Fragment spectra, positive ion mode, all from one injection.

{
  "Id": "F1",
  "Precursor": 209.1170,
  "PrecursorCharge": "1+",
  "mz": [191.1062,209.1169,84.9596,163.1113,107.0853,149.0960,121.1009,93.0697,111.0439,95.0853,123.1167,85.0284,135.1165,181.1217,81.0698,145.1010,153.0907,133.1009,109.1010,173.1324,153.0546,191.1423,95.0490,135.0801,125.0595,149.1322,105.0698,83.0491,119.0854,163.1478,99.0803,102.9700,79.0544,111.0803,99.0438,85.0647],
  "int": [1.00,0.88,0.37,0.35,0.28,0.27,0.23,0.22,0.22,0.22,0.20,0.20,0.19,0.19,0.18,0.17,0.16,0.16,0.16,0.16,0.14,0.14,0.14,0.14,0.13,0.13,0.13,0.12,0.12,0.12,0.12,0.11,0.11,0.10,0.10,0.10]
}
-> The ion is C12H17O3+. Confidence 0.99. Elutes at 10.1 min.

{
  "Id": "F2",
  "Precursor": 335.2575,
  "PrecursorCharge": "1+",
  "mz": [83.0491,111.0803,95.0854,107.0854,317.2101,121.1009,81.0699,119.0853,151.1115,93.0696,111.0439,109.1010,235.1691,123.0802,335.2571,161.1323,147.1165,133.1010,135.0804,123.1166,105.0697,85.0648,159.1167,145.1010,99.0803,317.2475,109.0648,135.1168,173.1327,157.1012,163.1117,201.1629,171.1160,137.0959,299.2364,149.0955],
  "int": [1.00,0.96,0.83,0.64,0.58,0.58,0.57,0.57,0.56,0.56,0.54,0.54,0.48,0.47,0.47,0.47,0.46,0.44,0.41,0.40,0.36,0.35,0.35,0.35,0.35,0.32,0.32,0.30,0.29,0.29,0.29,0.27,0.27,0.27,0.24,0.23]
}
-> Fragment formulas: 111.0803 C7H11O+, 95.0854 C7H11+, 83.0491 C5H7O+. The ion is C21H35O3+. May be an in-source fragment. Confidence 1.00. Elutes at 10.1 min.

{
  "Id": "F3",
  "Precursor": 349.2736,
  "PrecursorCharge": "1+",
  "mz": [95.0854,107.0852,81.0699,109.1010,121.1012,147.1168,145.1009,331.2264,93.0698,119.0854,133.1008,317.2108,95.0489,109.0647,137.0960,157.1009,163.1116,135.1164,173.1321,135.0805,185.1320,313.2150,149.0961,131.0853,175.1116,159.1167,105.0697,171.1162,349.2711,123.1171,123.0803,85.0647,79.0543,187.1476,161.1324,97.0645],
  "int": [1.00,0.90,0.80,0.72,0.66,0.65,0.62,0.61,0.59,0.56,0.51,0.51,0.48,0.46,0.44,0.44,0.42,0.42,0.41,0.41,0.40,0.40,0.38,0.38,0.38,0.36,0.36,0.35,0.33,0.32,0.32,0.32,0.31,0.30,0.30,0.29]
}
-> Main product ions: 147.1168 C11H15+, 109.1010 C8H13+, 107.0852 C8H11+, 95.0854 C7H11+, 93.0698 C7H9+, 81.0699 C6H9+. The ion is C22H37O3+. Confidence 1.00. Elutes at 10.1 min.

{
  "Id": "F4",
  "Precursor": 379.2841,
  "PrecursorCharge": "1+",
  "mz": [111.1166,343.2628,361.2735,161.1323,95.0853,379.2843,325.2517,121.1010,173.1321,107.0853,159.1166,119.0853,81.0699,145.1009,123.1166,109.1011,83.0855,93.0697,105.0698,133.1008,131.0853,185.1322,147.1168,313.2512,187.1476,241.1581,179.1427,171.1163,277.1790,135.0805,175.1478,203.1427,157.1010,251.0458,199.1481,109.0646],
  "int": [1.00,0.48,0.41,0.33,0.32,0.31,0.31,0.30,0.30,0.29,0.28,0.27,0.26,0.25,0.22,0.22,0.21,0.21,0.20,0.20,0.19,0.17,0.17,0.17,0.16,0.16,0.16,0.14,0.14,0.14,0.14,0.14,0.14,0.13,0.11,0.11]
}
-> Fragments: 361.2735 C23H37O3+, 343.2628 C23H35O2+, 325.2517 C23H33O+, 161.1323 C12H17+, 111.1166 C8H15+, 95.0853 C7H11+. The ion is C23H39O4+. Confidence 1.00. Elutes at 10.1 min.

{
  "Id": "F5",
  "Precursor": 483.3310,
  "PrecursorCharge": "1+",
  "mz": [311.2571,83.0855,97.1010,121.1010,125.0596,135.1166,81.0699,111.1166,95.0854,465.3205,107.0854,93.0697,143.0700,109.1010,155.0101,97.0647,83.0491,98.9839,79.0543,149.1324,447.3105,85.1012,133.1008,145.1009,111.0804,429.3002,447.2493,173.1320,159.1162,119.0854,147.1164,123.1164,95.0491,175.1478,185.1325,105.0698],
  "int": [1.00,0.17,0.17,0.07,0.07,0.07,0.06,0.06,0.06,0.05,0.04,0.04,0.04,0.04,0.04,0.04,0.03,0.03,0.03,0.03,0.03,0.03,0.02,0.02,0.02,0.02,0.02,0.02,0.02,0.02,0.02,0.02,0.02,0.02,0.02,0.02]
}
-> Fragment formulas: 311.2571 C19H35O3+, 125.0596 C7H9O2+, 97.1010 C7H13+, 83.0855 C6H11+. Ion formula probably C27H47O7+. Confidence 0.70. Elutes at 10.2 min.

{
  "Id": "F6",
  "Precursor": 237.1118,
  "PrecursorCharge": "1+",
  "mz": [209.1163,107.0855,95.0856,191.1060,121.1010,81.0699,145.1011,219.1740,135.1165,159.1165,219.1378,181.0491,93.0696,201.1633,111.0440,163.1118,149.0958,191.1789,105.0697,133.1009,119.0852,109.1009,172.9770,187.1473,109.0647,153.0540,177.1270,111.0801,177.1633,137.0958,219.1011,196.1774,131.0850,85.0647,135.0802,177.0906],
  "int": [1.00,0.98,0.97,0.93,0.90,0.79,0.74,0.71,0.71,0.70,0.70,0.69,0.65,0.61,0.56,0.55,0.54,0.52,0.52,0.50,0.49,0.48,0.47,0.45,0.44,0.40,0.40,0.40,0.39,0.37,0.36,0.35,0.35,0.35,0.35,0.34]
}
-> Unknown. Elutes at 10.2 min.

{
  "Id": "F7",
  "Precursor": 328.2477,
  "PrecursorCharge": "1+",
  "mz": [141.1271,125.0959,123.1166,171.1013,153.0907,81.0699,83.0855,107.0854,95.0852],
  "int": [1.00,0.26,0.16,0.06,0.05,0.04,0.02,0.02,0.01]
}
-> Main product ions: 141.1271 C9H17O+, 125.0959 C8H13O+, 123.1166 C9H15+. The ion is C18H34NO4+. Confidence 1.00. Elutes at 10.2 min.

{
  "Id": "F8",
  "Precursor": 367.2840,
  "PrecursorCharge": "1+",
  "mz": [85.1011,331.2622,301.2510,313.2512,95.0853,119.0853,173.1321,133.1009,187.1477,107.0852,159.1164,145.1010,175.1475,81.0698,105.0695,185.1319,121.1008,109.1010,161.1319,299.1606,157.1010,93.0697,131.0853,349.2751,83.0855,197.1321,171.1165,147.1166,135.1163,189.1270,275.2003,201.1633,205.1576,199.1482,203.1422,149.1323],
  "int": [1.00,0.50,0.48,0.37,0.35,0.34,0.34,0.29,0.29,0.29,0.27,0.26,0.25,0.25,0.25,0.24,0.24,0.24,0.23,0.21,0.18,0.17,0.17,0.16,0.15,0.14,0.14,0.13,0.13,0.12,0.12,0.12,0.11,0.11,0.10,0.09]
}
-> Fragment formulas: 331.2622 C22H35O2+, 313.2512 C22H33O+, 301.2510 C21H33O+, 85.1011 C6H13+. Likely formula C22H38O4 ([M+H]+, ion C22H39O4+). Confidence 0.75. Elutes at 10.2 min.
